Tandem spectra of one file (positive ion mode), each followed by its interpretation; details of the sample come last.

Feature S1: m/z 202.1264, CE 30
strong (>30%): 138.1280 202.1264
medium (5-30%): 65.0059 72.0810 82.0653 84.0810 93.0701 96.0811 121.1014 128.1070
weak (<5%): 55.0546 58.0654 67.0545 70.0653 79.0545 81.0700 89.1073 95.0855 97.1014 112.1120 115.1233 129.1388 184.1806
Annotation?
Formula C10H19NOS, ion [M+H]+. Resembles 9-methanesulfinylnonanenitrile (CS(=O)CCCCCCCCC#N) but not peak for peak; possibly an isomer. Class: Organosulfur compounds / Sulfoxides. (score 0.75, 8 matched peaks). It comes off at 10.1 min.
Fragment ions: 79.0545: C6H7+ | 81.0700: C6H9+ | 82.0653: C5H8N+ | 93.0701: C7H9+ | 95.0855: C7H11+ | 96.0811: C6H10N+ | 121.1014: C9H13+ (CH7NOS lost) | 138.1280: C9H16N+ (CH4OS lost) | 202.1264: precursor

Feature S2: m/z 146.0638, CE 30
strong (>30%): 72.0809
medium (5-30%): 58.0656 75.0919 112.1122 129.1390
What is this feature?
C6H12NOS+; most likely C6H11NOS as [M+H]+. No structure assigned. Confidence 0.91. It comes off at 10.2 min.
Fragment ions: 58.0656: C3H8N+ (C3H4OS lost) | 72.0809: C4H10N+ (C2H2OS lost)
Structure candidates for C6H11NOS [M+H]+, most likely first: 2-propan-2-yl-1,3-thiazolidin-4-one, CC(C)C1NC(=O)CS1 0.12 | 6,6-dimethylthiomorpholin-3-one, CC1(C)CNC(=O)CS1 0.05 | 2-propyl-1,3-thiazolidin-4-one, CCCC1NC(=O)CS1 0.04 | something else 0.79

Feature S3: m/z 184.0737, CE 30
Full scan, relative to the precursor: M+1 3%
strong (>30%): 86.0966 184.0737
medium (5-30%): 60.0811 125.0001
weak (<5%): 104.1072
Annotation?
Composition C5H15NO4P+; not identified further. Confidence 1.00. It comes off at 10.2 min.
Fragment ions: 60.0811: C3H10N+ | 86.0966: C5H12N+ (H3PO4 lost) | 125.0001: C2H6O4P+ (C3H9N lost) | 184.0737: precursor

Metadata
Source: Arabidopsis thaliana
Acquired on: Thermo Q Exactive HF hybrid Orbitrap
Material: plant tissue
Method: HILIC amide, positive mode
Data set: Arabidopsis Nit1 knockout metabolomics
Accession: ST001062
